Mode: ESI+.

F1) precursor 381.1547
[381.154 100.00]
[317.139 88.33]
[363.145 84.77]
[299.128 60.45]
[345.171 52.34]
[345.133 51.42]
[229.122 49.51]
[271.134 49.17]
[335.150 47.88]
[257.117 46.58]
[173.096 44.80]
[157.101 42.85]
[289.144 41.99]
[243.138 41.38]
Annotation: Ion formula C19H25O8+; adduct and structure open. Estimated probability 1.00. tR 5.2 min.
Assigned peaks: 381.154 = C19H25O8+ precursor; 363.145 = C19H23O7+ (H2O lost); 345.133 = C19H21O6+ (2 H2O lost); 335.150 = C18H23O6+ (CH2O2 lost); 317.139 = C18H21O5+ (CH2O2 + H2O lost); 299.128 = C18H19O4+ (CH6O4 lost); 289.144 = C17H21O4+ (C2H4O4 lost); 271.134 = C17H19O3+; 257.117 = C16H17O3+; 243.138 = C16H19O2+; 229.122 = C15H17O2+; 173.096 = C12H13O+; 157.101 = C12H13+

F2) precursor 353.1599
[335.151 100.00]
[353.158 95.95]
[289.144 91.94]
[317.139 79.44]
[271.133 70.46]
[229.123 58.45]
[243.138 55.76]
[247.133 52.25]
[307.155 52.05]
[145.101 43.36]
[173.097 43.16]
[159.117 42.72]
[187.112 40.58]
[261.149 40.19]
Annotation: Unknown. tR 5.2 min.

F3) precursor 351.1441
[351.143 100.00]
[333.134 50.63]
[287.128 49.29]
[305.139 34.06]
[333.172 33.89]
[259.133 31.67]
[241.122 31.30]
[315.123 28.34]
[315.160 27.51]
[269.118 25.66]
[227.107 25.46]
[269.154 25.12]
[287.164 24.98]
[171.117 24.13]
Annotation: Ion formula C18H23O7+; adduct and structure open. Estimated probability 1.00. tR 5.2 min.
Assigned peaks: 351.143 = C18H23O7+ precursor; 333.134 = C18H21O6+ (H2O lost); 315.123 = C18H19O5+ (2 H2O lost); 305.139 = C17H21O5+ (CH2O2 lost); 287.128 = C17H19O4+ (CH2O2 + H2O lost); 269.118 = C17H17O3+ (CH6O4 lost); 259.133 = C16H19O3+ (C2H4O4 lost); 241.122 = C16H17O2+; 227.107 = C15H15O2+; 171.117 = C13H15+

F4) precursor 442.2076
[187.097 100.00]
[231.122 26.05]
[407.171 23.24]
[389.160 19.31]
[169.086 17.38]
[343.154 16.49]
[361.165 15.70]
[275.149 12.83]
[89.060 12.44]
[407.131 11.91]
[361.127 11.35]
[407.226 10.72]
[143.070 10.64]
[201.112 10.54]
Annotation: Ion C21H32NO9+, likely [M+NH4]+ of C21H28O9; structure open. Estimated probability 0.95. tR 5.3 min.
Assigned peaks: 407.171 = C21H27O8+ (H2O + NH3 lost); 389.160 = C21H25O7+ (2 H2O + NH3 lost); 361.165 = C20H25O6+ (CH7NO3 lost); 275.149 = C13H23O6+; 201.112 = C10H17O4+; 187.097 = C9H15O4+; 169.086 = C9H13O3+; 143.070 = C7H11O3+; 89.060 = C4H9O2+

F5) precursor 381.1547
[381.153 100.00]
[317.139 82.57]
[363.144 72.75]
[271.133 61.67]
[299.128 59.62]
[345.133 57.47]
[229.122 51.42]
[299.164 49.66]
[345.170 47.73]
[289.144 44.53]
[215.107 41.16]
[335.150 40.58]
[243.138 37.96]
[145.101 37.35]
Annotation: Unknown. tR 5.3 min.

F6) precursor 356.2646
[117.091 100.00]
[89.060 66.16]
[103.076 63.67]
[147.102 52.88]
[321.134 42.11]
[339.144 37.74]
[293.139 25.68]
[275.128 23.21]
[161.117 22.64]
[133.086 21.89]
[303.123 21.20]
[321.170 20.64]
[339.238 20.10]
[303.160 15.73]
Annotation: Ion C16H38NO7+, likely [M+NH4]+ of C16H34O7; structure open. Estimated probability 0.95. tR 5.3 min.
Assigned peaks: 161.117 = C8H17O3+; 147.102 = C7H15O3+; 117.091 = C6H13O2+; 103.076 = C5H11O2+; 89.060 = C4H9O2+

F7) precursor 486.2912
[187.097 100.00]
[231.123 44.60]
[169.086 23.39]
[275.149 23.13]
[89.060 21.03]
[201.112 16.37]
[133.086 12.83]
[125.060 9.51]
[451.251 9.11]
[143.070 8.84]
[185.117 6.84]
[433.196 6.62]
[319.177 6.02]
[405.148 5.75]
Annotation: Ion C21H44NO11+, likely [M+NH4]+ of C21H40O11; structure open. Estimated probability 0.91. tR 5.3 min.
Assigned peaks: 231.123 = C11H19O5+; 201.112 = C10H17O4+; 187.097 = C9H15O4+; 185.117 = C10H17O3+; 169.086 = C9H13O3+; 143.070 = C7H11O3+; 125.060 = C7H9O2+; 89.060 = C4H9O2+
Candidates for C21H40O11 [M+NH4]+, with the chance of each: O=C(O)CCCCCC(=O)OCCOCCOCCOCCOCCOCCOCCO (in silico): 16%; something else: 84%

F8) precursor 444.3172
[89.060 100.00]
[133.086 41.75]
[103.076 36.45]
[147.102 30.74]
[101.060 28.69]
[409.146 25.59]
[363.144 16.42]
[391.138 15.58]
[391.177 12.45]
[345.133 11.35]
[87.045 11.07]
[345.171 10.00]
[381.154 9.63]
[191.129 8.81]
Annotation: Ion C20H46NO9+, likely [M+NH4]+ of C20H42O9; structure open. Estimated probability 0.96. tR 5.4 min.
Assigned peaks: 191.129 = C9H19O4+; 147.102 = C7H15O3+; 103.076 = C5H11O2+; 101.060 = C5H9O2+; 89.060 = C4H9O2+; 87.045 = C4H7O2+

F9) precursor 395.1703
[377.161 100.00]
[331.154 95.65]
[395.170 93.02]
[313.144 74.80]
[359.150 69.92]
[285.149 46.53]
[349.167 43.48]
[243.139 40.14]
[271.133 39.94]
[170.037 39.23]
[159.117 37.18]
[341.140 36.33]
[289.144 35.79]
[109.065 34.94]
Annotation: Ion formula C20H27O8+; adduct and structure open. Estimated probability 1.00. tR 5.4 min.
Assigned peaks: 395.170 = C20H27O8+ precursor; 377.161 = C20H25O7+ (H2O lost); 359.150 = C20H23O6+ (2 H2O lost); 349.167 = C19H25O6+ (CH2O2 lost); 341.140 = C20H21O5+ (3 H2O lost); 331.154 = C19H23O5+ (CH2O2 + H2O lost); 313.144 = C19H21O4+ (CH6O4 lost); 289.144 = C17H21O4+; 285.149 = C18H21O3+; 271.133 = C17H19O3+; 243.139 = C16H19O2+; 170.037 = C11H6O2+•; 159.117 = C12H15+; 109.065 = C7H9O+

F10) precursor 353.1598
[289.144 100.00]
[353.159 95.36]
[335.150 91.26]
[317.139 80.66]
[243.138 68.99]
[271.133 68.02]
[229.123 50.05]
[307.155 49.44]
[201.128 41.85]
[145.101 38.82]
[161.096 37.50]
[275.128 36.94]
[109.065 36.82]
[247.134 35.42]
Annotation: Ion C18H25O7+, likely [M+H]+ of C18H24O7; structure open. Estimated probability 0.88. tR 5.4 min.
Assigned peaks: 353.159 = C18H25O7+ precursor; 335.150 = C18H23O6+ (H2O lost); 317.139 = C18H21O5+ (2 H2O lost); 307.155 = C17H23O5+ (CH2O2 lost); 289.144 = C17H21O4+ (CH2O2 + H2O lost); 275.128 = C16H19O4+ (C2H6O3 lost); 271.133 = C17H19O3+ (CH6O4 lost); 247.134 = C15H19O3+; 243.138 = C16H19O2+; 229.123 = C15H17O2+; 201.128 = C14H17O+; 161.096 = C11H13O+; 145.101 = C11H13+; 109.065 = C7H9O+

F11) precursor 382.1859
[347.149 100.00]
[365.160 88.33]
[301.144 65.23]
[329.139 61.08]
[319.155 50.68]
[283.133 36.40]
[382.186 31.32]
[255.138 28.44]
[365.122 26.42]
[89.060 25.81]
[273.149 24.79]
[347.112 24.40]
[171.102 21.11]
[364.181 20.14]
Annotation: Ion C19H28NO7+, likely [M+NH4]+ of C19H24O7; structure open. Estimated probability 0.95. tR 5.4 min.
Assigned peaks: 382.186 = C19H28NO7+ precursor; 365.160 = C19H25O7+ (NH3 lost); 347.149 = C19H23O6+ (H2O + NH3 lost); 329.139 = C19H21O5+ (2 H2O + NH3 lost); 319.155 = C18H23O5+ (CH5NO2 lost); 301.144 = C18H21O4+ (CH7NO3 lost); 283.133 = C18H19O3+ (CH9NO4 lost); 273.149 = C17H21O3+; 255.138 = C17H19O2+; 171.102 = C9H15O3+; 89.060 = C4H9O2+

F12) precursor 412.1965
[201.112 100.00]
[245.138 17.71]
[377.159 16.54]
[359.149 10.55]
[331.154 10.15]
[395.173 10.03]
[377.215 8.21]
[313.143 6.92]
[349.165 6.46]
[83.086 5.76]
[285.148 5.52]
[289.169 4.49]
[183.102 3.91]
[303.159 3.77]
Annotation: Ion C20H30NO8+, likely [M+NH4]+ of C20H26O8; structure open. Estimated probability 0.95. tR 5.5 min.
Assigned peaks: 349.165 = C19H25O6+ (CH5NO2 lost); 201.112 = C10H17O4+; 83.086 = C6H11+

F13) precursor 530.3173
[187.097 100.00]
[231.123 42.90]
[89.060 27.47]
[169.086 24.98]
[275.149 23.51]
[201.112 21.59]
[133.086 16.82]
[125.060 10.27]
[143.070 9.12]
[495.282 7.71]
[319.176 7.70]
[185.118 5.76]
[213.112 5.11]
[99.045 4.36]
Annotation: Ion C23H48NO12+, likely [M+NH4]+ of C23H44O12; structure open. Estimated probability 0.96. tR 5.5 min.
Assigned peaks: 495.282 = C23H43O11+ (H2O + NH3 lost); 275.149 = C13H23O6+; 231.123 = C11H19O5+; 201.112 = C10H17O4+; 187.097 = C9H15O4+; 185.118 = C10H17O3+; 169.086 = C9H13O3+; 143.070 = C7H11O3+; 125.060 = C7H9O2+; 99.045 = C5H7O2+; 89.060 = C4H9O2+
Candidates for C23H44O12 [M+NH4]+, with the chance of each: O=C(O)CCCCCC(=O)OCCOCCOCCOCCOCCOCCOCCOCCO (in silico): 16%; something else: 84%

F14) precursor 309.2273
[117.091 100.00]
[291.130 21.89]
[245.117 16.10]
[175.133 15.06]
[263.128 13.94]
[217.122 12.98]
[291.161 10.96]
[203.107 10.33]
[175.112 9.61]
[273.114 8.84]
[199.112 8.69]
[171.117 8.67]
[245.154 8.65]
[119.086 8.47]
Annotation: Ion C15H33O6+, likely [M+H]+ of C15H32O6; structure open. Estimated probability 0.99. tR 5.5 min.
Assigned peaks: 175.133 = C9H19O3+; 119.086 = C9H11+; 117.091 = C6H13O2+

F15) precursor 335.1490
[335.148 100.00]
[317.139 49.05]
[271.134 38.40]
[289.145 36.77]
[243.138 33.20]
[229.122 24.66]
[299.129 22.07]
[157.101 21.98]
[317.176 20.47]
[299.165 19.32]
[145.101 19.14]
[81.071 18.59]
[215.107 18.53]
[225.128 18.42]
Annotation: Ion formula C18H23O6+; adduct and structure open. Estimated probability 1.00. tR 5.5 min.
Assigned peaks: 335.148 = C18H23O6+ precursor; 317.139 = C18H21O5+ (H2O lost); 299.129 = C18H19O4+ (2 H2O lost); 289.145 = C17H21O4+ (CH2O2 lost); 271.134 = C17H19O3+ (CH2O2 + H2O lost); 243.138 = C16H19O2+ (C2H4O4 lost); 229.122 = C15H17O2+; 225.128 = C16H17O+; 215.107 = C14H15O2+; 157.101 = C12H13+; 145.101 = C11H13+; 81.071 = C6H9+

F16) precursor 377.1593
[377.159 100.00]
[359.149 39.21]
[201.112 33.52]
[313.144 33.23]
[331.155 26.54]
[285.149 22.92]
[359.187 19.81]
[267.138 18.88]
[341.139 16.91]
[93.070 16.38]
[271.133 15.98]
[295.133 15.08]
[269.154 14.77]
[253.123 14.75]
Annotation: Ion formula C20H25O7+; adduct and structure open. Estimated probability 1.00. tR 5.6 min.
Assigned peaks: 377.159 = C20H25O7+ precursor; 359.149 = C20H23O6+ (H2O lost); 341.139 = C20H21O5+ (2 H2O lost); 331.155 = C19H23O5+ (CH2O2 lost); 313.144 = C19H21O4+ (CH2O2 + H2O lost); 295.133 = C19H19O3+ (CH6O4 lost); 285.149 = C18H21O3+ (C2H4O4 lost); 271.133 = C17H19O3+; 269.154 = C18H21O2+; 267.138 = C18H19O2+; 253.123 = C17H17O2+; 201.112 = C10H17O4+; 93.070 = C7H9+

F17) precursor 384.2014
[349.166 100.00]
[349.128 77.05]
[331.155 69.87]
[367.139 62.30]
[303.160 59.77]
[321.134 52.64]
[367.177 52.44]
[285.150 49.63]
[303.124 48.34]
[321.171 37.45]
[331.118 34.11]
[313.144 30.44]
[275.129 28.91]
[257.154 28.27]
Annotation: Ion C19H30NO7+, likely [M+NH4]+ of C19H26O7; structure open. Estimated probability 0.97. tR 5.6 min.
Assigned peaks: 367.177 = C19H27O7+ (NH3 lost); 349.166 = C19H25O6+ (H2O + NH3 lost); 331.155 = C19H23O5+ (2 H2O + NH3 lost); 321.171 = C18H25O5+ (CH5NO2 lost); 321.134 = C17H21O6+ (C2H9NO lost); 313.144 = C19H21O4+ (H9NO3 lost); 303.160 = C18H23O4+ (CH7NO3 lost); 303.124 = C17H19O5+ (C2H11NO2 lost); 285.150 = C18H21O3+ (CH9NO4 lost); 275.129 = C16H19O4+; 257.154 = C17H21O2+

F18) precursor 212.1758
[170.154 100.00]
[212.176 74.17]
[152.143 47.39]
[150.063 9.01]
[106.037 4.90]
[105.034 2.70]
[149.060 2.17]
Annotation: Ion C11H22N3O+, likely [M+H]+ of C11H21N3O; structure open. Estimated probability 0.81. tR 5.6 min.
Assigned peaks: 212.176 = C11H22N3O+ precursor; 170.154 = C10H20NO+ (CH2N2 lost); 152.143 = C10H18N+ (CH4N2O lost)

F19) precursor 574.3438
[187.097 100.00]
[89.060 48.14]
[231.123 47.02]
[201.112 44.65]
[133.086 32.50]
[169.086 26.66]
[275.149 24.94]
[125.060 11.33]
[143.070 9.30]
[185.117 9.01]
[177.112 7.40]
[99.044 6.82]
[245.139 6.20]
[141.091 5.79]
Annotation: Ion C25H52NO13+, likely [M+NH4]+ of C25H48O13; structure open. Estimated probability 0.94. tR 5.6 min.
Assigned peaks: 275.149 = C13H23O6+; 245.139 = C12H21O5+; 231.123 = C11H19O5+; 201.112 = C10H17O4+; 187.097 = C9H15O4+; 185.117 = C10H17O3+; 177.112 = C8H17O4+; 169.086 = C9H13O3+; 143.070 = C7H11O3+; 141.091 = C8H13O2+; 125.060 = C7H9O2+; 99.044 = C5H7O2+; 89.060 = C4H9O2+
Candidates for C25H48O13 [M+NH4]+, with the chance of each: O=C(O)CCCCCC(=O)OCCOCCOCCOCCOCCOCCOCCOCCOCCO (in silico): 19%; something else: 81%

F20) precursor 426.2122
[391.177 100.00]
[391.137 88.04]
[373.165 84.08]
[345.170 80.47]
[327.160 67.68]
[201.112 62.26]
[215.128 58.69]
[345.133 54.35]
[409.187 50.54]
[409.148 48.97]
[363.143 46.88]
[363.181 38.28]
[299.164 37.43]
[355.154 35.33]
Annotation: Ion C21H32NO8+, likely [M+NH4]+ of C21H28O8; structure open. Estimated probability 0.95. tR 5.6 min.
Assigned peaks: 409.187 = C21H29O8+ (NH3 lost); 391.177 = C21H27O7+ (H2O + NH3 lost); 373.165 = C21H25O6+ (2 H2O + NH3 lost); 363.181 = C20H27O6+ (CH5NO2 lost); 355.154 = C21H23O5+ (H9NO3 lost); 345.170 = C20H25O5+ (CH7NO3 lost); 327.160 = C20H23O4+ (CH9NO4 lost); 299.164 = C19H23O3+; 215.128 = C11H19O4+; 201.112 = C10H17O4+

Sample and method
Source given for the study: environmental samples
Acquired on: Q Exactive
Preparation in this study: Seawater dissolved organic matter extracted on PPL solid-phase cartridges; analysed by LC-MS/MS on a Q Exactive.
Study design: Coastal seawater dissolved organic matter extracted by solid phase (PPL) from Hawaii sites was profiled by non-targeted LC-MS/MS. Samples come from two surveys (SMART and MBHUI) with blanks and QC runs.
Extract: PPL solid phase extraction
Material: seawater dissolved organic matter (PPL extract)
Setting: coastal survey (MBHUI)
Dataset: Hawaii SMART and MBHUI coastal survey by LC-MS/MS
Repository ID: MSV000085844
